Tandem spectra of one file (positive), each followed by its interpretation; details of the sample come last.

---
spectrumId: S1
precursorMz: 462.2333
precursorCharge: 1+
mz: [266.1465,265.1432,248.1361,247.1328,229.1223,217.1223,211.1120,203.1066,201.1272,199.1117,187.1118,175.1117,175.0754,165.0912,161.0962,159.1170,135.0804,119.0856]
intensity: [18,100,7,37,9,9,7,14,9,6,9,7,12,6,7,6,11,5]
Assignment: C21H36NO10+; most likely C21H32O10 as [M+NH4]+. No structure assigned. Class: Prenol lipids. Eluted at 1.5 min.
Structure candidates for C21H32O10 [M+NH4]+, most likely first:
dihydrophaseic acid 4-O-glucoside, CC(C=CC1(O)C2(C)COC1(C)CC(OC1OC(CO)C(O)C(O)C1O)C2)=CC(=O)O (0.28)
CC1C2(OC3OC(CO)C(O)C(O)C3O)CC34CC(=O)OC3(CC(O)C4C)C1(C)CO2 (0.05)
not listed (0.67)
Peaks:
119.0856: C9H11+
135.0804: C9H11O+
159.1170: C12H15+
161.0962: C11H13O+
165.0912: C10H13O2+
175.0754: C11H11O2+
175.1117: C12H15O+
187.1118: C13H15O+
199.1117: C14H15O+
201.1272: C14H17O+
203.1066: C13H15O2+
211.1120: C15H15O+
217.1223: C14H17O2+
229.1223: C15H17O2+
247.1328: C15H19O3+
265.1432: C15H21O4+

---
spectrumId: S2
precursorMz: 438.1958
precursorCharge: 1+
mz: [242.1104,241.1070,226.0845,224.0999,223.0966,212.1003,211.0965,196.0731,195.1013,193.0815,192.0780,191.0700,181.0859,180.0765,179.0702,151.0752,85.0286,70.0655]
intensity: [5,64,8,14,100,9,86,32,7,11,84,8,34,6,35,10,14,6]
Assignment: C18H32NO11+; most likely C18H28O11 as [M+NH4]+. No structure assigned. Eluted at 1.6 min.
Peaks:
85.0286: C4H5O2+
151.0752: C9H11O2+
179.0702: C10H11O3+
181.0859: C10H13O3+
191.0700: C11H11O3+
192.0780: C11H12O3+•
195.1013: C11H15O3+
196.0731: C10H12O4+•
211.0965: C11H15O4+
223.0966: C12H15O4+
241.1070: C12H17O5+

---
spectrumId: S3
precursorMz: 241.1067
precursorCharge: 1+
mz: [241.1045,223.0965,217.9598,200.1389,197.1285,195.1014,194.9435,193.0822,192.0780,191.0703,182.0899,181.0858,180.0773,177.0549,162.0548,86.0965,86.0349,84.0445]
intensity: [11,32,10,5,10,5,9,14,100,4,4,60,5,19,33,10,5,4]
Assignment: C12H17O5+; most likely C12H16O5 as [M+H]+. No structure assigned. Eluted at 1.6 min.
Peaks:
177.0549: C10H9O3+ loss of C2H8O2
181.0858: C10H13O3+ loss of C2H4O2
191.0703: C11H11O3+ loss of CH6O2
192.0780: C11H12O3+•
195.1014: C11H15O3+ loss of CH2O2
223.0965: C12H15O4+ loss of H2O
241.1045: precursor

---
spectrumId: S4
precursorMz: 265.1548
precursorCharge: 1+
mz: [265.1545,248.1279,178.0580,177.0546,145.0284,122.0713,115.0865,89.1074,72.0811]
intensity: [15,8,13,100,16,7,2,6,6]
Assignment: Feruloylputrescine, C14H20N2O3, [M+H]+, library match (level 2). SMILES COc1cc(C=CC(=O)NCCCCN)ccc1O. Class: Phenylpropanoids and polyketides / Cinnamic acids and derivatives. Eluted at 1.6 min.
Peaks:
72.0811: C4H10N+ (*CCCCN)
89.1074: C4H13N2+ (*NCCCCN)
115.0865: C5H11N2O+ (*C(=O)NCCCCN)
145.0284: C9H5O2+
177.0546: C10H9O3+ feruloyl acylium
248.1279: C14H18NO3+ loss of NH3
265.1545: precursor

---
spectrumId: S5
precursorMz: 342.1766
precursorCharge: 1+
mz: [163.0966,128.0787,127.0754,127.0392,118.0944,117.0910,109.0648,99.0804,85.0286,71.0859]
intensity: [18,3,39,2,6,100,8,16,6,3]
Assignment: C13H28NO9+; most likely C13H24O9 as [M+NH4]+. No structure assigned. Class: Fatty Acyls. Eluted at 1.6 min.
Peaks:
85.0286: C4H5O2+
99.0804: C6H11O+
109.0648: C7H9O+
117.0910: C6H13O2+
127.0754: C7H11O2+
163.0966: C7H15O4+

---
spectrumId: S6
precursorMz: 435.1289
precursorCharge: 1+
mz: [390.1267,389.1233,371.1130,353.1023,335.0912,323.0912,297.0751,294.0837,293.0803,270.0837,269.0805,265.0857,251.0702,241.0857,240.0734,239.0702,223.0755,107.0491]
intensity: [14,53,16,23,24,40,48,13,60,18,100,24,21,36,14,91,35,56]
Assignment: C21H23O10+; most likely C21H22O10 as [M+H]+. No structure assigned. Eluted at 1.6 min.
Structure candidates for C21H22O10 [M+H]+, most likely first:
O=C1c2ccc(O)c(C3OC(CO)C(O)C(O)C3O)c2OC1(O)Cc1ccc(O)cc1 (0.24)
not listed (0.76)
Peaks:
107.0491: C7H7O+
223.0755: C15H11O2+
239.0702: C15H11O3+
241.0857: C15H13O3+
251.0702: C16H11O3+
265.0857: C17H13O3+
269.0805: C16H13O4+
293.0803: C18H13O4+
297.0751: C17H13O5+
323.0912: C19H15O5+
335.0912: C20H15O5+
353.1023: C20H17O6+ loss of CH6O4
371.1130: C20H19O7+ loss of CH2O2 + H2O
389.1233: C20H21O8+ loss of CH2O2

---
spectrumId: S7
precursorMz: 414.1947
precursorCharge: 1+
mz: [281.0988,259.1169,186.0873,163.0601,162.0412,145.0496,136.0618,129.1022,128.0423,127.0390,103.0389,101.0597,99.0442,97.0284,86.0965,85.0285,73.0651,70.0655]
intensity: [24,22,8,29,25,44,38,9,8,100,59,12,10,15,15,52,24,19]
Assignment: C16H32NO11+; most likely C16H28O11 as [M+NH4]+. No structure assigned. Eluted at 1.7 min.
Peaks:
73.0651: C4H9O+
85.0285: C4H5O2+
97.0284: C5H5O2+
99.0442: C5H7O2+
101.0597: C5H9O2+
103.0389: C4H7O3+
127.0390: C6H7O3+
145.0496: C6H9O4+
163.0601: C6H11O5+

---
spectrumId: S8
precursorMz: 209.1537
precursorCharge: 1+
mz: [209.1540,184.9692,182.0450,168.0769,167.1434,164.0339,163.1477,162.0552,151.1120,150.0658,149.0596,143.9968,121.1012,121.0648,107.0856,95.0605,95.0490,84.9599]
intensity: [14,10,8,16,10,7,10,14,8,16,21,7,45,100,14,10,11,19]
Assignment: Composition C13H21O2+; not identified further. Eluted at 1.7 min.
Peaks:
95.0490: C6H7O+
107.0856: C8H11+
121.0648: C8H9O+ loss of C5H12O
121.1012: C9H13+ loss of C4H8O2
151.1120: C10H15O+ loss of C3H6O
163.1477: C12H19+ loss of CH2O2
167.1434: C11H19O+ loss of C2H2O
209.1540: precursor

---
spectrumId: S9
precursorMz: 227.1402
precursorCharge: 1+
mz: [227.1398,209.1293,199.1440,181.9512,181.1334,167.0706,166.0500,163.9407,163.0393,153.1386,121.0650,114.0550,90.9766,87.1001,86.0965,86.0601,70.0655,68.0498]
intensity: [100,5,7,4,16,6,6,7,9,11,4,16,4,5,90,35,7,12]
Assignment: C11H19N2O3+; most likely C11H18N2O3 as [M+H]+. No structure assigned. Class: Carboxylic acids and derivatives. Eluted at 1.7 min.
Structure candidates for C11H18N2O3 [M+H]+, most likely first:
CC(C)CC1NC(=O)C2C(O)CCN2C1=O (0.27)
cyclo(L-Leu-L-4-Hyp), CC(C)CC1NC(=O)C2CC(O)CN2C1=O (0.12)
cyclo(2-Hydroxy-Pro-Leu), CC(C)CC1NC(=O)C2(O)CCCN2C1=O (0.09)
CCC(C)C1NC(=O)C2C(O)CCN2C1=O (0.06)
CC(C)CC1N=C(O)C2CCC(O)N2C1=O (0.06)
not listed (0.40)
Peaks:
68.0498: C4H6N+
70.0655: C4H8N+
86.0601: C4H8NO+
86.0965: C5H12N+
114.0550: C5H8NO2+
121.0650: C8H9O+
153.1386: C9H17N2+ loss of C2H2O3
167.0706: C9H11O3+ loss of C2H8N2
181.1334: C10H17N2O+ loss of CH2O2
199.1440: C10H19N2O2+ loss of CO
209.1293: C11H17N2O2+ loss of H2O
227.1398: precursor

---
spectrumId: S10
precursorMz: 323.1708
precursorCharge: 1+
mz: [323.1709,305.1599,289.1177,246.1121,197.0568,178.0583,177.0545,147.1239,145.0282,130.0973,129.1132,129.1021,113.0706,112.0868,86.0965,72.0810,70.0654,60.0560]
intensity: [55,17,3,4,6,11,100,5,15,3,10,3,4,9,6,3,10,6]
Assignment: C15H23N4O4+; most likely C15H22N4O4 as [M+H]+. No structure assigned. Class: Cinnamic acids and derivatives. Eluted at 1.7 min.
Structure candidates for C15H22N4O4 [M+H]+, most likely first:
COc1cc(C=CC(=O)NCCC(O)CNC(=N)N)ccc1O (in silico) (0.11)
COc1cc(C=CC(=O)NCC(O)CCNC(=N)N)ccc1O (in silico) (0.03)
not listed (0.86)
Peaks:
70.0654: C4H8N+
86.0965: C5H12N+
112.0868: C5H10N3+
129.1132: C5H13N4+
145.0282: C9H5O2+
147.1239: C5H15N4O+
177.0545: C10H9O3+
197.0568: C8H9N2O4+
246.1121: C14H16NO3+ loss of CH7N3O
305.1599: C15H21N4O3+ loss of H2O
323.1709: precursor

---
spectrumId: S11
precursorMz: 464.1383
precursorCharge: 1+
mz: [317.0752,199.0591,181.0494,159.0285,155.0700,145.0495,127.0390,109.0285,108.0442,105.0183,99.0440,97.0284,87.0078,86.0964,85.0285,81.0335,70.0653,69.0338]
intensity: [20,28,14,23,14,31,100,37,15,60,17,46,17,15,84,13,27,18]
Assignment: Composition C18H26NO13+; not identified further. Class: Tannins. Eluted at 1.7 min.
Peaks:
69.0338: C4H5O+
81.0335: C5H5O+
85.0285: C4H5O2+
87.0078: C3H3O3+
97.0284: C5H5O2+
99.0440: C5H7O2+
105.0183: C3H5O4+
109.0285: C6H5O2+
127.0390: C6H7O3+
145.0495: C6H9O4+
155.0700: C8H11O3+
159.0285: C6H7O5+
181.0494: C9H9O4+
199.0591: C9H11O5+
317.0752: C12H15NO9+•

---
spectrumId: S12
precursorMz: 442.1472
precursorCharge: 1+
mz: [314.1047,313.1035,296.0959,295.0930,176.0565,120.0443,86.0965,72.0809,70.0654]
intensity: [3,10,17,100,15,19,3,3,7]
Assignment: Level 2: folic acid | C19H19N7O6 | [M+H]+ | Nc1nc(=O)c2nc(CNc3ccc(C(=O)NC(CCC(=O)O)C(=O)O)cc3)cnc2[nH]1. Compound class: Organic acids and derivatives > Carboxylic acids and derivatives. Eluted at 1.7 min.
Peaks:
120.0443: C7H6NO+
176.0565: C7H6N5O+ (*Cc1cnc2[nH]c(N)nc(=O)c2n1)
313.1035: C14H13N6O3+

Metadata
Sample origin: Mus musculus
MS platform: Q Exactive
Study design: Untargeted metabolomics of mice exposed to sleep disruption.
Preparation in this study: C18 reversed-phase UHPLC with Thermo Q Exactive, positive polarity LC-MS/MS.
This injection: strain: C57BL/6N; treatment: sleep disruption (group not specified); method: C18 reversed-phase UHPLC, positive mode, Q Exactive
Dataset: ONR MouseStudy
Keywords: Sleep disruption
MassIVE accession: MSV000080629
